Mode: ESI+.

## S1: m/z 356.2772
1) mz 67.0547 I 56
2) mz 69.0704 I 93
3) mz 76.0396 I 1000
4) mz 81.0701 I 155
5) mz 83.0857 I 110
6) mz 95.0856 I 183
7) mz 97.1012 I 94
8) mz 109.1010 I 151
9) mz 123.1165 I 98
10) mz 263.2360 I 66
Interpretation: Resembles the [M+H]+ spectrum of 3-hydroxyhexadecanoyl glycine (CCCCCCCCCCCCCC(O)CC(=O)NCC(=O)O, m/z 330.2639); the precursor differs by +C2H2. That gives C20H37NO4 ([M+H]+). Probably C2H2 more (two carbons and a double bond); the site is not known. Treat the relationship as a lead only. It comes off at 21.1 min.
Fragment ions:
  m/z 67.0547 C5H7+
  m/z 69.0704 C5H9+
  m/z 76.0396 C2H6NO2+
  m/z 81.0701 C6H9+
  m/z 83.0857 C6H11+
  m/z 95.0856 C7H11+
  m/z 97.1012 C7H13+
  m/z 109.1010 C8H13+
  m/z 123.1165 C9H15+
  m/z 263.2360 C18H31O+ loss of C2H7NO3

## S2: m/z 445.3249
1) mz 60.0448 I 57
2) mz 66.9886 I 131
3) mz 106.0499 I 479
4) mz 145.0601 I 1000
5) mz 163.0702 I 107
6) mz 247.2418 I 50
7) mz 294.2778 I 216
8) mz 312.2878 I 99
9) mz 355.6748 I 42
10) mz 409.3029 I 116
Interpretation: Ion C23H45N2O6+, likely [M+H]+ of C23H44N2O6; structure open. Likely class: Carboxylic acids and derivatives. Estimated probability 0.95. It comes off at 21.2 min.
Fragment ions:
  m/z 60.0448 C2H6NO+
  m/z 106.0499 C3H8NO3+
  m/z 145.0601 C5H9N2O3+
  m/z 163.0702 C5H11N2O4+
  m/z 247.2418 C18H31+
  m/z 294.2778 C19H36NO+
Possible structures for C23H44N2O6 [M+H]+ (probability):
  CCCCCCCCCCCCCCCC(O)CC(=O)NCC(=O)NC(CO)C(=O)O (in silico), p=0.21
  other, p=0.79

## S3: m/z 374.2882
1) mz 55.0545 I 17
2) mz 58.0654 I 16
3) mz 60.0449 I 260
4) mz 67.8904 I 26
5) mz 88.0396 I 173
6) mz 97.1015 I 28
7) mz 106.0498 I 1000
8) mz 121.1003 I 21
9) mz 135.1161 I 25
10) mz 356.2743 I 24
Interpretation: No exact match. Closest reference: 3-hydroxyhexadecanoyl serine, CCCCCCCCCCCCCC(O)CC(=O)NC(CO)C(=O)O ([M+H]+ 360.2744), shifted by +14.0157 (+CH2). Ion C20H40NO5+, neutral C20H39NO5. Most simply one more CH2 (methylated form or homolog), position undetermined. The formula is firmer than the structure. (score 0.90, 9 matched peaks). It comes off at 21.2 min.
Fragment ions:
  m/z 55.0545 C4H7+
  m/z 60.0449 C2H6NO+
  m/z 88.0396 C3H6NO2+
  m/z 97.1015 C7H13+
  m/z 106.0498 C3H8NO3+
  m/z 121.1003 C9H13+
  m/z 135.1161 C10H15+

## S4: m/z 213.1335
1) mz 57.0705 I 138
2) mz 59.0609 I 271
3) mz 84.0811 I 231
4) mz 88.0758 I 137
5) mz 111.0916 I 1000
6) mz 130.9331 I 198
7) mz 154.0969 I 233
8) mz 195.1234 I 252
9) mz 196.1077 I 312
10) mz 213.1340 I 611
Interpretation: Best ion formula, uncertain: C9H17N4O2+. Estimated probability 0.78. It comes off at 21.2 min.
Fragment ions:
  m/z 57.0705 C4H9+
  m/z 59.0609 C2H7N2+
  m/z 84.0811 C5H10N+
  m/z 88.0758 C4H10NO+
  m/z 111.0916 C6H11N2+
  m/z 154.0969 C7H12N3O+ loss of C2H5NO
  m/z 195.1234 C9H15N4O+ loss of H2O
  m/z 196.1077 C9H14N3O2+ loss of NH3
  m/z 213.1340 precursor

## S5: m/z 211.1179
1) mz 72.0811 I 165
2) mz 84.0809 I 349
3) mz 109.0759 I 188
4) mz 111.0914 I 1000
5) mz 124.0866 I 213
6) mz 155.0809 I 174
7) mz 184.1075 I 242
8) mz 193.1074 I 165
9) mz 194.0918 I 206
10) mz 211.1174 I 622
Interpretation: The ion is C9H15N4O2+. Estimated probability 0.98. It comes off at 21.3 min.
Fragment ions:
  m/z 72.0811 C4H10N+
  m/z 84.0809 C5H10N+
  m/z 109.0759 C6H9N2+
  m/z 111.0914 C6H11N2+
  m/z 124.0866 C6H10N3+ loss of C3H5NO2
  m/z 155.0809 C7H11N2O2+ loss of C2H4N2
  m/z 184.1075 C8H14N3O2+ loss of HCN
  m/z 193.1074 C9H13N4O+ loss of H2O
  m/z 194.0918 C9H12N3O2+ loss of NH3
  m/z 211.1174 precursor

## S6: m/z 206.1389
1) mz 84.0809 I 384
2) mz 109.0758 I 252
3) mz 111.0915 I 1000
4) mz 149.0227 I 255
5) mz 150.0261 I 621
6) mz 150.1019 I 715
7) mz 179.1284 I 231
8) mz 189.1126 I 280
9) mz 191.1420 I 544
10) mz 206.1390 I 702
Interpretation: The ion is C10H16N5+. Estimated probability 0.93. It comes off at 21.4 min.
Fragment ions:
  m/z 84.0809 C5H10N+
  m/z 109.0758 C6H9N2+ loss of C4H7N3
  m/z 111.0915 C6H11N2+ loss of C4H5N3
  m/z 150.1019 C8H12N3+ loss of C2H4N2
  m/z 179.1284 C9H15N4+ loss of HCN
  m/z 189.1126 C10H13N4+ loss of NH3
  m/z 206.1390 precursor

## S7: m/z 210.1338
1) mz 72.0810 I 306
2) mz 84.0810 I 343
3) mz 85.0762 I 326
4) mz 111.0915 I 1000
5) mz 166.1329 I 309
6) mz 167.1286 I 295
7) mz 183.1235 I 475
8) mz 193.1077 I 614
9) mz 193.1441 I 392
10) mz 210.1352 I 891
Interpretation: The ion is C9H16N5O+. Estimated probability 0.93. It comes off at 21.4 min.
Fragment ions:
  m/z 72.0810 C4H10N+
  m/z 84.0810 C5H10N+
  m/z 85.0762 C4H9N2+
  m/z 111.0915 C6H11N2+ loss of C3H5N3O
  m/z 167.1286 C8H15N4+ loss of HNCO
  m/z 183.1235 C8H15N4O+ loss of HCN
  m/z 193.1077 C9H13N4O+ loss of NH3
  m/z 210.1352 precursor

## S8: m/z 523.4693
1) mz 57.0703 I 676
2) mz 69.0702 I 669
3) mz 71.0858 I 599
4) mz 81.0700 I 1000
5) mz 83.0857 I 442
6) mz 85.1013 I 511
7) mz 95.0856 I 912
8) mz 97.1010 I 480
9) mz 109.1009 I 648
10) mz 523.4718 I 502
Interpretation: Formula only (level 4): ion C33H63O4+; adduct uncertain. It comes off at 21.4 min.
Fragment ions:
  m/z 57.0703 C4H9+
  m/z 69.0702 C5H9+
  m/z 71.0858 C5H11+
  m/z 81.0700 C6H9+
  m/z 83.0857 C6H11+
  m/z 85.1013 C6H13+
  m/z 95.0856 C7H11+
  m/z 97.1010 C7H13+
  m/z 109.1009 C8H13+
  m/z 523.4718 precursor

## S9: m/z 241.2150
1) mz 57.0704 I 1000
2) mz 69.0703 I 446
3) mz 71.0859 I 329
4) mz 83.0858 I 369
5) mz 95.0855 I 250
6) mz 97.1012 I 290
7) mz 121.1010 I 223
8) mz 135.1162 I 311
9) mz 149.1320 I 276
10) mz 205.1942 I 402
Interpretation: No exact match. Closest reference: FA 14:1 ([M+H]+ 227.2006), shifted by +14.0157 (+CH2). So [M+H]+ of C15H28O2. Reads as one more CH2 (methylated form or homolog). The scaffold is a hypothesis. It comes off at 21.4 min.
Fragment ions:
  m/z 57.0704 C4H9+
  m/z 69.0703 C5H9+
  m/z 71.0859 C5H11+
  m/z 83.0858 C6H11+
  m/z 95.0855 C7H11+
  m/z 97.1012 C7H13+
  m/z 121.1010 C9H13+
  m/z 205.1942 C15H25+ loss of 2 H2O

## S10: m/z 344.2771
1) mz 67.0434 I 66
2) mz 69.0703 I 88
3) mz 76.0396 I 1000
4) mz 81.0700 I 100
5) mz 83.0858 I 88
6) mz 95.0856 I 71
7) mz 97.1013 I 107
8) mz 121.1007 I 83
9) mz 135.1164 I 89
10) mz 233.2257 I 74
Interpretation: The ion is C19H38NO4+. Likely class: Carboxylic acids and derivatives. Estimated probability 1.00. It comes off at 21.5 min.
Fragment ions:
  m/z 69.0703 C5H9+
  m/z 76.0396 C2H6NO2+
  m/z 81.0700 C6H9+
  m/z 83.0858 C6H11+
  m/z 95.0856 C7H11+
  m/z 97.1013 C7H13+
  m/z 121.1007 C9H13+
  m/z 135.1164 C10H15+
  m/z 233.2257 C17H29+

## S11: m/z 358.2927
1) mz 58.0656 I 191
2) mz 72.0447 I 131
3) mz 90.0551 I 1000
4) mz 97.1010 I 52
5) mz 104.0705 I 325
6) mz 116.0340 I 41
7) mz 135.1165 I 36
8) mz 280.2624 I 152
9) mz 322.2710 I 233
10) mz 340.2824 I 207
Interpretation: The ion is C20H40NO4+. Likely class: Carboxylic acids and derivatives. Estimated probability 1.00. It comes off at 21.5 min.
Fragment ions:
  m/z 58.0656 C3H8N+
  m/z 72.0447 C3H6NO+
  m/z 90.0551 C3H8NO2+
  m/z 97.1010 C7H13+
  m/z 104.0705 C4H10NO2+
  m/z 116.0340 C4H6NO3+
  m/z 280.2624 C18H34NO+ loss of C2H6O3

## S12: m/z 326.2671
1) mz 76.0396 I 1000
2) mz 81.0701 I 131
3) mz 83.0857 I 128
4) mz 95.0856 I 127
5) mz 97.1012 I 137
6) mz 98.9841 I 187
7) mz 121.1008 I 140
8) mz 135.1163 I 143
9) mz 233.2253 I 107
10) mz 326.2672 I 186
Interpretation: The ion is C19H36NO3+. Likely class: Carboxylic acids and derivatives. Estimated probability 1.00. It comes off at 21.6 min.
Fragment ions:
  m/z 76.0396 C2H6NO2+
  m/z 81.0701 C6H9+
  m/z 83.0857 C6H11+
  m/z 95.0856 C7H11+
  m/z 97.1012 C7H13+
  m/z 121.1008 C9H13+
  m/z 135.1163 C10H15+
  m/z 233.2253 C17H29+ loss of C2H7NO3
  m/z 326.2672 precursor

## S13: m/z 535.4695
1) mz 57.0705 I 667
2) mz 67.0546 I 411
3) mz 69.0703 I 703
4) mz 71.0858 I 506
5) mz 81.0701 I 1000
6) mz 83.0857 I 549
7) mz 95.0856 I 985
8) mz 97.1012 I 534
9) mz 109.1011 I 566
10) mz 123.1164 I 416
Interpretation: The ion is C34H63O4+. Likely class: Glycerolipids. Estimated probability 1.00. It comes off at 21.6 min.
Fragment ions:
  m/z 57.0705 C4H9+
  m/z 67.0546 C5H7+
  m/z 69.0703 C5H9+
  m/z 71.0858 C5H11+
  m/z 81.0701 C6H9+
  m/z 83.0857 C6H11+
  m/z 95.0856 C7H11+
  m/z 97.1012 C7H13+
  m/z 109.1011 C8H13+
  m/z 123.1164 C9H15+

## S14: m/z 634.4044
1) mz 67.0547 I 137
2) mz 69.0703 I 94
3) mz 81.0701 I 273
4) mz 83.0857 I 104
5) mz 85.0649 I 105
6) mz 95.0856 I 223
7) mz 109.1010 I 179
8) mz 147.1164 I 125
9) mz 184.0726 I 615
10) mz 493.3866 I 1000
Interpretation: The ion is C32H61NO9P+. Likely class: Glycerophospholipids. Estimated probability 0.96. It comes off at 21.7 min.
Fragment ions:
  m/z 67.0547 C5H7+
  m/z 69.0703 C5H9+
  m/z 81.0701 C6H9+
  m/z 83.0857 C6H11+
  m/z 85.0649 C5H9O+
  m/z 95.0856 C7H11+
  m/z 109.1010 C8H13+
  m/z 147.1164 C11H15+
  m/z 184.0726 C5H15NO4P+
  m/z 493.3866 C30H53O5+

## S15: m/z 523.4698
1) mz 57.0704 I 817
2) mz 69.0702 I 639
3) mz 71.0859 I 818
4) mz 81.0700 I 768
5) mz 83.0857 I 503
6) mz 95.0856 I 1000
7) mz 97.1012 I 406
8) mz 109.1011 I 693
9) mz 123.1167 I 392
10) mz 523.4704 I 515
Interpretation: The ion is C33H63O4+. Likely class: Glycerolipids. Estimated probability 1.00. It comes off at 21.9 min.
Fragment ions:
  m/z 57.0704 C4H9+
  m/z 69.0702 C5H9+
  m/z 71.0859 C5H11+
  m/z 81.0700 C6H9+
  m/z 83.0857 C6H11+
  m/z 95.0856 C7H11+
  m/z 97.1012 C7H13+
  m/z 109.1011 C8H13+
  m/z 123.1167 C9H15+
  m/z 523.4704 precursor

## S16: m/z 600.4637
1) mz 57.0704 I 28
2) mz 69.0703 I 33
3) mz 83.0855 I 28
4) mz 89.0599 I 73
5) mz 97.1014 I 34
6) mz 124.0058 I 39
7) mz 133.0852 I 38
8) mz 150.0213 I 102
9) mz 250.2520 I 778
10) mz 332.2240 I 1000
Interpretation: The ion is C34H66NO5S+. Likely class: Fatty Acyls. Estimated probability 0.91. It comes off at 22.0 min.
Fragment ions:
  m/z 150.0213 C4H8NO3S+
  m/z 250.2520 C17H32N+
  m/z 332.2240 C17H34NO3S+
Possible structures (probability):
  Flavocristamide A, CC(C)CCCCCCCCCC=CC(O)C(CS(=O)(=O)O)NC(=O)CC(O)CCCCCCCCCCCC(C)C as [M+H-H2O]+, p=0.19
  CCCCCCCC=CCCCCCCCC(=O)NC(CS(=O)(=O)O)C(O)C=CCCCCCCCCCCCC as [M+H]+, p=0.05
  other, p=0.76

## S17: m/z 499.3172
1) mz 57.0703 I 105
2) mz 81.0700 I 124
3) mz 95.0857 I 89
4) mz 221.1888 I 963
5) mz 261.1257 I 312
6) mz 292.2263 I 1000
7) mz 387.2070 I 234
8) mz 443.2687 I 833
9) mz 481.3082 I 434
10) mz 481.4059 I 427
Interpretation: Ion C26H47N2O5S+, likely [M+H]+ of C26H46N2O5S; structure open. Estimated probability 0.95. It comes off at 22.1 min.
Fragment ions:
  m/z 57.0703 C4H9+
  m/z 81.0700 C6H9+
  m/z 95.0857 C7H11+
  m/z 221.1888 C15H25O+
  m/z 261.1257 C11H21N2O3S+
  m/z 292.2263 C18H30NO2+
  m/z 387.2070 C19H33NO5S+•
  m/z 443.2687 C23H41NO5S+•
  m/z 481.3082 C26H45N2O4S+ loss of H2O
Possible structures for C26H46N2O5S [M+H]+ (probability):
  CCCCCCCCCCC=C=CCC(=O)SCCNC(=O)CCNC(=O)C(O)C(C)(C)CO, p=0.42
  CCCCCCCCCCC=C=CCC(=O)N(CCC(=O)NCCS)C(=O)C(O)C(C)(C)CO, p=0.06
  other, p=0.52

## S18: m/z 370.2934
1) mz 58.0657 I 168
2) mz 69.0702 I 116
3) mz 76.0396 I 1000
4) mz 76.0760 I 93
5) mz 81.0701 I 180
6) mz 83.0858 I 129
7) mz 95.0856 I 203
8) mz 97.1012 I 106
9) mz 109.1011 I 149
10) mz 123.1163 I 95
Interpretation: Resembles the [M+H]+ spectrum of 3-hydroxytetradecanoyl glycine (CCCCCCCCCCCC(O)CC(=O)NCC(=O)O, m/z 302.2326); the precursor differs by +C5H8. Formula C21H39NO4, [M+H]+. The link is tentative. It comes off at 22.1 min.
Fragment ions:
  m/z 69.0702 C5H9+
  m/z 76.0396 C2H6NO2+
  m/z 81.0701 C6H9+
  m/z 83.0858 C6H11+
  m/z 95.0856 C7H11+
  m/z 97.1012 C7H13+
  m/z 109.1011 C8H13+
  m/z 123.1163 C9H15+

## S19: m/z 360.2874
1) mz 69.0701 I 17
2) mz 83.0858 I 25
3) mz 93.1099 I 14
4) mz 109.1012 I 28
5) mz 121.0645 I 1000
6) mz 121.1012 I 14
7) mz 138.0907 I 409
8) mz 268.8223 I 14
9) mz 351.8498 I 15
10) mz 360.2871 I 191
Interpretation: Ion C23H38NO2+, likely [M+H]+ of C23H37NO2; structure open. Likely class: Phenols. Estimated probability 0.86. It comes off at 22.2 min.
Fragment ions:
  m/z 121.0645 C8H9O+
  m/z 138.0907 C8H12NO+
  m/z 360.2871 precursor

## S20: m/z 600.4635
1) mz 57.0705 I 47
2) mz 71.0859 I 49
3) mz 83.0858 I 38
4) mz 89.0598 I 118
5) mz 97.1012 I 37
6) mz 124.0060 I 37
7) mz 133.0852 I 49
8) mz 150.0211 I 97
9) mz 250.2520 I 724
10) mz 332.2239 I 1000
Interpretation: The ion is C34H66NO5S+. Likely class: Fatty Acyls. Estimated probability 0.91. It comes off at 22.3 min.
Fragment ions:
  m/z 57.0705 C4H9+
  m/z 71.0859 C5H11+
  m/z 150.0211 C4H8NO3S+
  m/z 250.2520 C17H32N+
  m/z 332.2239 C17H34NO3S+
Possible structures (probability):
  Flavocristamide A, CC(C)CCCCCCCCCC=CC(O)C(CS(=O)(=O)O)NC(=O)CC(O)CCCCCCCCCCCC(C)C as [M+H-H2O]+, p=0.19
  CCCCCCCC=CCCCCCCCC(=O)NC(CS(=O)(=O)O)C(O)C=CCCCCCCCCCCCC as [M+H]+, p=0.05
  other, p=0.76

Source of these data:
Species: Lutibacter oceani
Acquired on: Q Exactive Plus
Study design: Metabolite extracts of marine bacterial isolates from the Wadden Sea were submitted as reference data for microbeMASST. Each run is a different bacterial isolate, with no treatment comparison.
Preparation in this study: Bacterial metabolite extracts analysed on a Q Exactive Plus LC-MS/MS.
Setting: Wadden Sea isolate
Material: bacterial metabolite extract
Title: microbeMASST submission MPI Bremen
Keywords: Bacteria, Metabolite extract
Accession: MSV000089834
